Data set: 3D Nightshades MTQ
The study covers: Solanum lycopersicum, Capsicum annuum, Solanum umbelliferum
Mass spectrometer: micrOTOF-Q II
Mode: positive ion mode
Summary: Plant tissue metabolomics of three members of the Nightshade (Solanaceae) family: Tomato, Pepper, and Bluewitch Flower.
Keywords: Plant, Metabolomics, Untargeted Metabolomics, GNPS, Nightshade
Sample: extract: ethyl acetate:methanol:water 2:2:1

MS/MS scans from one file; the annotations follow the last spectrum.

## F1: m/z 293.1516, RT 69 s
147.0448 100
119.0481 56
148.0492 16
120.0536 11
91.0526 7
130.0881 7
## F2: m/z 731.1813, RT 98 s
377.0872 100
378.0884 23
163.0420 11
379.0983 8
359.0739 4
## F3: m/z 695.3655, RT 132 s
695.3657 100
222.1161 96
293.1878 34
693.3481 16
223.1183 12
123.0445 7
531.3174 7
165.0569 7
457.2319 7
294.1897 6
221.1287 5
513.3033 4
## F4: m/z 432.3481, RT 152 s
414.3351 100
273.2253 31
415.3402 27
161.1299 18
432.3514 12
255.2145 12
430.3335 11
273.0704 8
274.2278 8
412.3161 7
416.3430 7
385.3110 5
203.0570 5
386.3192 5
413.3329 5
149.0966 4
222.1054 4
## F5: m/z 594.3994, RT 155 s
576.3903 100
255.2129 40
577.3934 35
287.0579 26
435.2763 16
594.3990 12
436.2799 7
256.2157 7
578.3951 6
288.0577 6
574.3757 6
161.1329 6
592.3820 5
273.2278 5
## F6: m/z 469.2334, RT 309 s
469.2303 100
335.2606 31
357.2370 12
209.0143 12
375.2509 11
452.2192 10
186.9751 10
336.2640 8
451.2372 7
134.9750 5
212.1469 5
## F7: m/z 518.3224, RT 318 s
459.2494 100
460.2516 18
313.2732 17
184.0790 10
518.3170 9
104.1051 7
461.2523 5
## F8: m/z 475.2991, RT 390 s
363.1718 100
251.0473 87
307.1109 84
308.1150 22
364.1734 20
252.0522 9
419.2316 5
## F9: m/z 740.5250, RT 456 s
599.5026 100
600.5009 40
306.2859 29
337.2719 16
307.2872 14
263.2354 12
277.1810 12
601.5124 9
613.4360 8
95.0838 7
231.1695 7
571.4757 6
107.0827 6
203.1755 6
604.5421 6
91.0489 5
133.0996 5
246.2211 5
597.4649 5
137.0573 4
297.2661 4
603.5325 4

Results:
F1 (293.1516): Ion C15H21N2O4+, likely [M+H]+ of C15H20N2O4; structure open. Class: Cinnamic acids and derivatives.
Peak formulas, by exact mass: 91.0526 C7H7+; 119.0481 C8H7O+ (loss of C7H14N2O3); 130.0881 C6H12NO2+ (loss of C9H9NO2); 147.0448 C9H7O2+ (loss of C6H14N2O2)
Possible structures for C15H20N2O4 [M+H]+ (probability): NC(CCCCNC(=O)C=Cc1ccc(O)cc1)C(=O)O (in silico) 14%; not listed 86%
F2 (731.1813): Ion formula C32H36NaO18+; adduct and structure open. Class: Organooxygen compounds.
F3 (695.3655): Ion C37H51N4O9+, likely [M+H]+ of C37H50N4O9; structure open.
Peak formulas, by exact mass: 123.0445 C7H7O2+; 221.1287 C12H17N2O2+; 695.3657 C37H51N4O9+ (precursor)
Possible structures for C37H50N4O9 [M+H]+ (probability): NCCCN(CCCCN(CCCNC(=O)CCc1ccc(O)c(O)c1)C(=O)CCc1ccc(O)c(O)c1)C(=O)CCc1ccc(O)c(O)c1 19%; O=C(CCc1ccc(O)c(O)c1)NCCCNCCCCN(CCCNC(=O)CCc1ccc(O)c(O)c1)C(=O)CCc1ccc(O)c(O)c1 (in silico) 19%; not listed 62%
F4 (432.3481): Ion C27H46NO3+, likely [M+H]+ of C27H45NO3; structure open. Class: Steroids and steroid derivatives.
Peak formulas, by exact mass: 149.0966 C10H13O+; 385.3110 C26H41O2+ (loss of CH5NO); 414.3351 C27H44NO2+ (loss of H2O); 432.3514 C27H46NO3+ (precursor)
Possible structures for C27H45NO3 [M+H]+ (probability): CC1CNC2(OC3CC4C5CCC6CC(O)CCC6(C)C5CCC4(C)C3C2C)C(O)C1 9%; CC1CNC2C(C)C3C(CC4C5CCC6CC(O)CCC6(C)C5CCC43C)OC2(O)C1 4%; CC1CNC2(CC1O)OC1CC3C4CCC5CC(O)CCC5(C)C4CCC3(C)C1C2C 4%; not listed 83%
F5 (594.3994): Ion C33H56NO8+, likely [M+H]+ of C33H55NO8; structure open.
Peak formulas, by exact mass: 161.1329 C12H17+; 255.2129 C19H27+; 435.2763 C25H39O6+ (loss of C8H17NO2); 576.3903 C33H54NO7+ (loss of H2O); 594.3990 C33H56NO8+ (precursor)
Possible structures for C33H55NO8 [M+H]+ (probability): CC1CNC2(OC3CC4C5CCC6CC(OC7OC(CO)C(O)C(O)C7O)CCC6(C)C5CCC4(C)C3C2C)C(O)C1 (in silico) 18%; not listed 82%
F6 (469.2334): Ion C22H39NaO7P+, likely [M+Na]+ of C22H39O7P; structure open. Class: Glycerophospholipids. This ion alone may not settle the call.
Peak formulas, by exact mass: 186.9751 C4H5NaO5P+; 335.2606 C21H35O3+ (loss of CH4NaO4P); 375.2509 C21H36NaO4+ (loss of CH3O3P); 469.2303 C22H39NaO7P+ (precursor)
F7 (518.3224): [M+Na]+ of LPC 16:0, C24H50NO7P.
Peak formulas, by exact mass: 313.2732 C19H37O3+; 459.2494 C21H41NaO7P+ (loss of C3H9N); 518.3170 C24H50NNaO7P+ (precursor)
F8 (475.2991): Ion C28H44O4P+, likely [M+H]+ of C28H43O4P; structure open.
Peak formulas, by exact mass: 307.1109 C16H20O4P+ (loss of C12H24); 363.1718 C20H28O4P+ (loss of C8H16); 419.2316 C24H36O4P+ (loss of C4H8)
Possible structures for C28H43O4P [M+H]+ (probability): bis(2,4-ditert-butylphenyl) hydrogen phosphate, CC(C)(C)c1ccc(OP(=O)(O)Oc2ccc(C(C)(C)C)cc2C(C)(C)C)c(C(C)(C)C)c1 30%; bis(2,6-ditert-butylphenyl) hydrogen phosphate, CC(C)(C)c1cccc(C(C)(C)C)c1OP(=O)(O)Oc1c(C(C)(C)C)cccc1C(C)(C)C 7%; CC(C)(C)CC(C)(C)c1ccc(OP(=O)(O)Oc2ccc(C(C)(C)CC(C)(C)C)cc2)cc1 4%; bis(3,5-ditert-butylphenyl) hydrogen phosphate, CC(C)(C)c1cc(OP(=O)(O)Oc2cc(C(C)(C)C)cc(C(C)(C)C)c2)cc(C(C)(C)C)c1 3%; not listed 56%
F9 (740.5250): Ion C41H75NO8P+, likely [M+H]+ of C41H74NO8P; structure open.
Peak formulas, by exact mass: 95.0838 C7H11+; 133.0996 C10H13+; 246.2211 C17H28N+; 263.2354 C18H31O+; 277.1810 C17H25O3+; 337.2719 C21H37O3+; 571.4757 C37H63O4+ (loss of C4H12NO4P); 597.4649 C35H66O5P+ (loss of C6H9NO3); 599.5026 C39H67O4+ (loss of C2H8NO4P); 600.5009 C38H66NO4+ (loss of C3H9O4P); 613.4360 C38H62O4P+ (loss of C3H13NO4)
